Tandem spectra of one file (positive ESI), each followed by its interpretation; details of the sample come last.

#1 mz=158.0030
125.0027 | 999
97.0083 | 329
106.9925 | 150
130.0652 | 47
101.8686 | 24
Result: No confident match or formula. Elutes at 10.4 min.

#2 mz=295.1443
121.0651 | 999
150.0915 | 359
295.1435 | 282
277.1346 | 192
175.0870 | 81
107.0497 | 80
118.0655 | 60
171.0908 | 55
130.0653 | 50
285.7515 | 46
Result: Likely formula C18H18N2O2 ([M+H]+, ion C18H19N2O2+). Elutes at 11.8 min.
Peaks: 295.1435 precursor; 277.1346 C18H17N2O+ (H2O lost); 175.0870 C10H11N2O+; 150.0915 C9H12NO+; 130.0653 C9H8N+; 121.0651 C8H9O+; 118.0655 C8H8N+; 107.0497 C7H7O+
Structure candidates for C18H18N2O2 [M+H]+, most likely first: O=C(CNCCc1ccc(O)cc1)c1c[nH]c2ccccc12 (in silico), p=22%; something else, p=78%

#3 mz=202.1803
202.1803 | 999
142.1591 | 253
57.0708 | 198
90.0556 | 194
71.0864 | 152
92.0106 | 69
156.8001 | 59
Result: Likely formula C11H23NO2 ([M+H]+, ion C11H24NO2+). Likely class: Carboxylic acids and derivatives. Elutes at 13.3 min.
Peaks: 202.1803 precursor; 142.1591 C9H20N+ (C2H4O2 lost); 90.0556 C3H8NO2+; 71.0864 C5H11+; 57.0708 C4H9+

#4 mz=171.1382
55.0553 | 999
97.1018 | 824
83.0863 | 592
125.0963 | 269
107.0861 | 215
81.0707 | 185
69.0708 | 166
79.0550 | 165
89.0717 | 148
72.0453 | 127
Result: The ion is C10H19O2+. Elutes at 13.6 min.
Peaks: 125.0963 C8H13O+ (C2H6O lost); 107.0861 C8H11+ (C2H8O2 lost); 97.1018 C7H13+ (C3H6O2 lost); 83.0863 C6H11+ (C4H8O2 lost); 81.0707 C6H9+ (C4H10O2 lost); 79.0550 C6H7+ (C4H12O2 lost); 69.0708 C5H9+; 55.0553 C4H7+

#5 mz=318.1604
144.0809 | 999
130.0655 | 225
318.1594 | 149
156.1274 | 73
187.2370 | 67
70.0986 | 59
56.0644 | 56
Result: The ion is C20H20N3O+. Elutes at 16.3 min.
Peaks: 318.1594 precursor; 144.0809 C10H10N+; 130.0655 C9H8N+

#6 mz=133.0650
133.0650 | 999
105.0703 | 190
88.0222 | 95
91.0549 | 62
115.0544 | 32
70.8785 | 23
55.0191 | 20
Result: The ion is C9H9O+. Elutes at 16.9 min.
Peaks: 133.0650 precursor; 115.0544 C9H7+ (H2O lost); 105.0703 C8H9+ (CO lost); 91.0549 C7H7+ (C2H2O lost)

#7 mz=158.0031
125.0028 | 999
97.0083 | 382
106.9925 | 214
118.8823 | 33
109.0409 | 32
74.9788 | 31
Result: No annotation. Elutes at 17.4 min.

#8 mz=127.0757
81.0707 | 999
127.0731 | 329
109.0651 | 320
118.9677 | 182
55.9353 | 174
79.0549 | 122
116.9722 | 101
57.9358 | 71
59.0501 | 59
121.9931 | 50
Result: Likely formula C7H10O2 ([M+H]+, ion C7H11O2+). Elutes at 17.7 min.
Peaks: 109.0651 C7H9O+ (H2O lost); 81.0707 C6H9+ (CH2O2 lost); 79.0549 C6H7+ (CH4O2 lost); 59.0501 C3H7O+ (C4H4O lost)
Structure candidates for C7H10O2 [M+H]+, most likely first: 1-Cyclohexene-1-carboxylic acid, O=C(O)C1=CCCCC1, p=9%; 2,4-dimethyl-2,3-dihydropyran-6-one, CC1=CC(=O)OC(C)C1, p=4%; something else, p=87%

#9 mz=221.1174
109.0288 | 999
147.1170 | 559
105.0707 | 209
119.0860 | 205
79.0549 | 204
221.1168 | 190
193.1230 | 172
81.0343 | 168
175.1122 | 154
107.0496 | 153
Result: The ion is C13H17O3+. Elutes at 18.3 min.
Peaks: 221.1168 precursor; 193.1230 C12H17O2+ (CO lost); 175.1122 C12H15O+ (CH2O2 lost); 147.1170 C11H15+ (C2H2O3 lost); 119.0860 C9H11+; 109.0288 C6H5O2+; 107.0496 C7H7O+; 105.0707 C8H9+; 81.0343 C5H5O+; 79.0549 C6H7+

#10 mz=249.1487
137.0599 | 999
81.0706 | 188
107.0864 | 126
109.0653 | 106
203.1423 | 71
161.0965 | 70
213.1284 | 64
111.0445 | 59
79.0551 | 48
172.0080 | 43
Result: The ion is C15H21O3+. Elutes at 19.9 min.
Peaks: 213.1284 C15H17O+ (2 H2O lost); 161.0965 C11H13O+ (C4H8O2 lost); 137.0599 C8H9O2+; 111.0445 C6H7O2+; 109.0653 C7H9O+; 107.0864 C8H11+; 81.0706 C6H9+; 79.0551 C6H7+

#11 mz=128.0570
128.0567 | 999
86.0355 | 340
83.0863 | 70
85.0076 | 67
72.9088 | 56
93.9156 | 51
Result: No annotation. Elutes at 21.6 min.

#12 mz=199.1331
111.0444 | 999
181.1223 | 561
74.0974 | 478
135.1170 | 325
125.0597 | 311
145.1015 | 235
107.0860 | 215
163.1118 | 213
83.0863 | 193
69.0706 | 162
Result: Likely formula C11H18O3 ([M+H]+, ion C11H19O3+). Elutes at 22.3 min.
Peaks: 181.1223 C11H17O2+ (H2O lost); 163.1118 C11H15O+ (2 H2O lost); 145.1015 C11H13+ (3 H2O lost); 135.1170 C10H15+ (CH2O2 + H2O lost); 125.0597 C7H9O2+ (C4H10O lost); 111.0444 C6H7O2+ (C5H12O lost); 107.0860 C8H11+ (C3H8O3 lost); 83.0863 C6H11+; 69.0706 C5H9+

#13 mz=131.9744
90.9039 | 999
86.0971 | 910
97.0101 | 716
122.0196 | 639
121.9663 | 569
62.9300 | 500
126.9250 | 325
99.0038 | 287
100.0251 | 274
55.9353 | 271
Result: Not annotated. Elutes at 23.9 min.

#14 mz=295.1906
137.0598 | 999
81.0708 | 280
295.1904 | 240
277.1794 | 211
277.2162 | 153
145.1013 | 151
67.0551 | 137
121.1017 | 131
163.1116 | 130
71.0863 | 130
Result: The ion is C17H27O4+. Elutes at 24.4 min.
Peaks: 295.1904 precursor; 163.1116 C11H15O+; 145.1013 C11H13+; 137.0598 C8H9O2+; 121.1017 C9H13+; 81.0708 C6H9+; 71.0863 C5H11+; 67.0551 C5H7+

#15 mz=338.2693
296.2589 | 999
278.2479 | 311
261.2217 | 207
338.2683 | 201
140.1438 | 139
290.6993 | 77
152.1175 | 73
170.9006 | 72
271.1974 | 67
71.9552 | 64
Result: The ion is C20H36NO3+. Elutes at 24.5 min.
Peaks: 338.2683 precursor; 296.2589 C18H34NO2+ (C2H2O lost); 261.2217 C18H29O+ (C2H7NO2 lost); 140.1438 C9H18N+
Structure candidates for C20H35NO3 [M+H]+, most likely first: 2-acetamidooctadeca-9,12-dienoic acid, CCCCCC=CCC=CCCCCCCC(NC(C)=O)C(=O)O, p=25%; [(2S,3R,11E)-2-acetamidohexadeca-11,15-dien-3-yl] acetate, C=CCCC=CCCCCCCCC(OC(C)=O)C(C)NC(C)=O, p=12%; CC(=O)NCCCCCC=CCC=CCCCCCCCC(=O)O (in silico), p=3%; something else, p=60%

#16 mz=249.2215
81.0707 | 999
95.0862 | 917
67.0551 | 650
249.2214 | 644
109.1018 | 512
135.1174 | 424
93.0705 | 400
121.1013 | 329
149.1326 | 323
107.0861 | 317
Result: The ion is C17H29O+. Elutes at 28.1 min.
Peaks: 249.2214 precursor; 149.1326 C11H17+; 135.1174 C10H15+; 121.1013 C9H13+; 109.1018 C8H13+; 107.0861 C8H11+; 95.0862 C7H11+; 93.0705 C7H9+; 81.0707 C6H9+; 67.0551 C5H7+

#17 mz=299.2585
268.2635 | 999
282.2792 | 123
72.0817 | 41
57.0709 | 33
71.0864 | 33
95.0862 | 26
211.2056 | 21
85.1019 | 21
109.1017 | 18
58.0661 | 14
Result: No annotation. Elutes at 28.7 min.

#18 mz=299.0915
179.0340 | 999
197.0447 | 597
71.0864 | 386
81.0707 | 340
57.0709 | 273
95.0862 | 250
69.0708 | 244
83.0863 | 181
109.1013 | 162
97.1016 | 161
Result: The ion is C17H15O5+. Elutes at 30.6 min.
Peaks: 197.0447 C9H9O5+; 179.0340 C9H7O4+; 81.0707 C6H9+; 69.0708 C5H9+
Structure candidates for C17H14O5 [M+H]+, most likely first: Isoneobavachalcone, COc1cc(O)c(C=O)cc1C(=O)C=Cc1ccc(O)cc1, p=7%; COc1cc(O)c(C(=O)C=Cc2ccc(O)cc2)cc1C=O, p=6%; something else, p=87%

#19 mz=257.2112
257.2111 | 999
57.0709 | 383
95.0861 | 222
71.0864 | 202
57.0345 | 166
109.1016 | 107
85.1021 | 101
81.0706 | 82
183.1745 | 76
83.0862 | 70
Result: The ion is C15H29O3+. Elutes at 31.9 min.
Peaks: 257.2111 precursor; 183.1745 C12H23O+ (C3H6O2 lost); 109.1016 C8H13+; 95.0861 C7H11+; 85.1021 C6H13+; 83.0862 C6H11+; 81.0706 C6H9+; 71.0864 C5H11+; 57.0709 C4H9+; 57.0345 C3H5O+

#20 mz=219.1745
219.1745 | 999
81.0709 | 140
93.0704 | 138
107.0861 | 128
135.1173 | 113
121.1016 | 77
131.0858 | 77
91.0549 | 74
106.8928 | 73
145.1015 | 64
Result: The ion is C15H23O+. Elutes at 32.0 min.
Peaks: 219.1745 precursor; 145.1015 C11H13+ (C4H10O lost); 135.1173 C10H15+ (C5H8O lost); 131.0858 C10H11+ (C5H12O lost); 121.1016 C9H13+ (C6H10O lost); 107.0861 C8H11+; 93.0704 C7H9+; 91.0549 C7H7+; 81.0709 C6H9+

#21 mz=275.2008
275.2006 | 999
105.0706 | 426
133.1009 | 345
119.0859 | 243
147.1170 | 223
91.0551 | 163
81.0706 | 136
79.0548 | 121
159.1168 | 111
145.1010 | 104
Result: The ion is C18H27O2+. Likely class: Fatty Acyls. Elutes at 32.2 min.
Peaks: 275.2006 precursor; 159.1168 C12H15+; 147.1170 C11H15+; 145.1010 C11H13+; 133.1009 C10H13+; 119.0859 C9H11+; 105.0706 C8H9+; 91.0551 C7H7+; 81.0706 C6H9+; 79.0548 C6H7+

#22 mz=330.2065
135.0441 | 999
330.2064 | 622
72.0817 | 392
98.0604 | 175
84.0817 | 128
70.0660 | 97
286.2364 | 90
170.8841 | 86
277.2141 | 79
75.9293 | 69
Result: Likely formula C20H27NO3 ([M+H]+, ion C20H28NO3+). Elutes at 33.2 min.
Peaks: 330.2064 precursor; 135.0441 C8H7O2+; 98.0604 C5H8NO+; 84.0817 C5H10N+; 72.0817 C4H10N+; 70.0660 C4H8N+
Structure candidates for C20H27NO3 [M+H]+, most likely first: Piperamide-C9:1, O=C(CCCCCCC=Cc1ccc2c(c1)OCO2)N1CCCC1, p=30%; something else, p=70%

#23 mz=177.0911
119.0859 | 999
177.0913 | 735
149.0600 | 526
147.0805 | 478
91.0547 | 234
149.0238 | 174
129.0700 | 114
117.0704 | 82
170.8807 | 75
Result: The ion is C11H13O2+. Elutes at 36.4 min.
Peaks: 177.0913 precursor; 149.0600 C9H9O2+ (C2H4 lost); 147.0805 C10H11O+ (CH2O lost); 129.0700 C10H9+ (CH4O2 lost); 119.0859 C9H11+ (C2H2O2 lost); 117.0704 C9H9+ (C2H4O2 lost); 91.0547 C7H7+ (C4H6O2 lost)
Structure candidates for C11H14O3 [M+H-H2O]+, most likely first: 1-(6-methyl-1,3-benzodioxol-5-yl)propan-2-ol, Cc1cc2c(cc1CC(C)O)OCO2, p=18%; 1-(7-methyl-1,3-benzodioxol-5-yl)propan-2-ol, Cc1cc(CC(C)O)cc2c1OCO2, p=4%; (6-propyl-1,3-benzodioxol-5-yl)methanol, CCCc1cc2c(cc1CO)OCO2, p=3%; something else, p=75%

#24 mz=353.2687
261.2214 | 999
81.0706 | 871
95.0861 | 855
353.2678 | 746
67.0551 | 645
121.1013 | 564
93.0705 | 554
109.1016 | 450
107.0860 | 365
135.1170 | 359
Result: [M+H]+ of MG 18:3, C21H36O4; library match, given at the level the spectrum supports. Elutes at 36.9 min.
Peaks: 353.2678 precursor; 135.1170 C10H15+; 121.1013 C9H13+; 109.1016 C8H13+; 107.0860 C8H11+; 95.0861 C7H11+; 93.0705 C7H9+; 81.0706 C6H9+; 67.0551 C5H7+

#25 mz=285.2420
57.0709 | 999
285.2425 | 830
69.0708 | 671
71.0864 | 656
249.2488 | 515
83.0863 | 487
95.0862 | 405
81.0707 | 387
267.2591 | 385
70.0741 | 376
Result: The ion is C17H33O3+. Elutes at 37.0 min.
Peaks: 285.2425 precursor; 95.0862 C7H11+; 83.0863 C6H11+; 81.0707 C6H9+; 71.0864 C5H11+; 69.0708 C5H9+; 57.0709 C4H9+

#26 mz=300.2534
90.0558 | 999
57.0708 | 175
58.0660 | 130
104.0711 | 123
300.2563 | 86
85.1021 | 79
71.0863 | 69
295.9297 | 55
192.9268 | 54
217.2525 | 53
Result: Likely formula C17H33NO3 ([M+H]+, ion C17H34NO3+). Likely class: Carboxylic acids and derivatives. Elutes at 37.3 min.
Peaks: 300.2563 precursor; 104.0711 C4H10NO2+; 90.0558 C3H8NO2+; 85.1021 C6H13+; 71.0863 C5H11+; 58.0660 C3H8N+; 57.0708 C4H9+

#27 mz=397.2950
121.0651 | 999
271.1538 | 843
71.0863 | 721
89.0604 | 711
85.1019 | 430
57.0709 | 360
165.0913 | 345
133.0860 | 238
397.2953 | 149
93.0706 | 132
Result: The ion is C23H41O5+. Elutes at 37.4 min.
Peaks: 397.2953 precursor; 165.0913 C10H13O2+; 121.0651 C8H9O+; 93.0706 C7H9+; 85.1019 C6H13+; 71.0863 C5H11+; 57.0709 C4H9+

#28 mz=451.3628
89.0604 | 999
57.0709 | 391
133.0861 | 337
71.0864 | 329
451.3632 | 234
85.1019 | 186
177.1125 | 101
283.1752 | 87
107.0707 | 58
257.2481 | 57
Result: The ion is C24H51O7+. Elutes at 39.0 min.
Peaks: 451.3632 precursor; 257.2481 C16H33O2+; 107.0707 C4H11O3+; 85.1019 C6H13+; 71.0864 C5H11+; 57.0709 C4H9+

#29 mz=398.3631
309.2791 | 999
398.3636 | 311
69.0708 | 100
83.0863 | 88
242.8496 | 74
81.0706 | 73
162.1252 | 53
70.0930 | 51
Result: The ion is C24H48NO3+. Elutes at 39.6 min.
Peaks: 398.3636 precursor; 309.2791 C20H37O2+ (C4H11NO lost); 83.0863 C6H11+; 81.0706 C6H9+; 69.0708 C5H9+
Structure candidates for C24H48NO3 [M]+, most likely first: CCCCCCCCC=CCCCCCCCC(=O)OCC[N+](C)(C)CCO, p=46%; something else, p=54%

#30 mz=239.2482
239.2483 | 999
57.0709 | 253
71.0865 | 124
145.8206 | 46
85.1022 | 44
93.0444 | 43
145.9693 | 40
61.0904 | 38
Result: Likely formula C15H30N2 ([M+H]+, ion C15H31N2+). Elutes at 41.1 min.
Peaks: 239.2483 precursor; 85.1022 C6H13+; 71.0865 C5H11+; 57.0709 C4H9+
Structure candidates for C15H30N2 [M+H]+, most likely first: 3-(dodecylamino)propanenitrile, CCCCCCCCCCCCNCCC#N, p=18%; something else, p=82%

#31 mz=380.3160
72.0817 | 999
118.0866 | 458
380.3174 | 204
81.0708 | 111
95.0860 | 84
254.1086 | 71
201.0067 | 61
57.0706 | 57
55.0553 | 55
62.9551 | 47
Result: Likely formula C23H41NO3 ([M+H]+, ion C23H42NO3+). Elutes at 41.2 min.
Peaks: 380.3174 precursor; 118.0866 C5H12NO2+; 95.0860 C7H11+; 81.0708 C6H9+; 72.0817 C4H10N+; 57.0706 C4H9+; 55.0553 C4H7+

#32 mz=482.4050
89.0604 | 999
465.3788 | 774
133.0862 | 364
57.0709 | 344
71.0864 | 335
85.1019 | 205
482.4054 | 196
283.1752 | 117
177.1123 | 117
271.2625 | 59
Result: The ion is C25H56NO7+. This ion alone may not settle the call. Elutes at 41.5 min.
Peaks: 482.4054 precursor; 85.1019 C6H13+; 71.0864 C5H11+; 57.0709 C4H9+

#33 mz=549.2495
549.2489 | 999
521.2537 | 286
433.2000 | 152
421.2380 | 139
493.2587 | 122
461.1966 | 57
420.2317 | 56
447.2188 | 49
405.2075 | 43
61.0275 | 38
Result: Not annotated. Elutes at 41.6 min.

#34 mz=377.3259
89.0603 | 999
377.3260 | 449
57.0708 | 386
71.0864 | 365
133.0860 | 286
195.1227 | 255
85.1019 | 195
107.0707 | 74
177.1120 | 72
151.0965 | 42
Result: The ion is C21H45O5+. Elutes at 41.8 min.
Peaks: 377.3260 precursor; 195.1227 C8H19O5+; 151.0965 C6H15O4+; 107.0707 C4H11O3+; 85.1019 C6H13+; 71.0864 C5H11+; 57.0708 C4H9+

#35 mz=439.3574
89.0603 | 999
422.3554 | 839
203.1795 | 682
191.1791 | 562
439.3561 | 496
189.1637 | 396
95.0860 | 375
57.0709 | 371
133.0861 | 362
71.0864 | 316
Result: The ion is C30H47O2+. Elutes at 41.8 min.
Peaks: 439.3561 precursor; 422.3554 C30H46O+•; 203.1795 C15H23+; 189.1637 C14H21+; 95.0860 C7H11+; 71.0864 C5H11+; 57.0709 C4H9+

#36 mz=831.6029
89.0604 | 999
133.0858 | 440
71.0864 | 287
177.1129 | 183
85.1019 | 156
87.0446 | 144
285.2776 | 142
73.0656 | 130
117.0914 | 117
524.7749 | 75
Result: Likely formula C42H86O15 ([M+H]+, ion C42H87O15+). Likely class: Organooxygen compounds. Elutes at 42.6 min.
Peaks: 177.1129 C8H17O4+; 133.0858 C6H13O3+; 117.0914 C6H13O2+; 89.0604 C4H9O2+; 87.0446 C4H7O2+; 85.1019 C6H13+; 73.0656 C4H9O+; 71.0864 C5H11+
Structure candidates for C42H86O15 [M+H]+, most likely first: CCCCCCCCCCCCCCOCCOCCOCCOCCOCCOCCOCCOCCOCCOCCOCCOCCOCCOCCO, p=50%; something else, p=50%

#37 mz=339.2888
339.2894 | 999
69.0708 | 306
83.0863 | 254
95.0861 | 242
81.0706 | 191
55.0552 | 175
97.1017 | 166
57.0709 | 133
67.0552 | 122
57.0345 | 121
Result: Likely formula C21H40O4 ([M+H-H2O]+, ion C21H39O3+). Likely class: Glycerolipids. Elutes at 42.7 min.
Peaks: 339.2894 precursor; 97.1017 C7H13+; 95.0861 C7H11+; 83.0863 C6H11+; 81.0706 C6H9+; 69.0708 C5H9+; 67.0552 C5H7+; 57.0709 C4H9+; 57.0345 C3H5O+; 55.0552 C4H7+

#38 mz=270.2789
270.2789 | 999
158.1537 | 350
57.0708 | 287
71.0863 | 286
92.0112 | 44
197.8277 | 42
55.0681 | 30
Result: Unassigned. Elutes at 42.9 min.

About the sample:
Instrument: Q Exactive
This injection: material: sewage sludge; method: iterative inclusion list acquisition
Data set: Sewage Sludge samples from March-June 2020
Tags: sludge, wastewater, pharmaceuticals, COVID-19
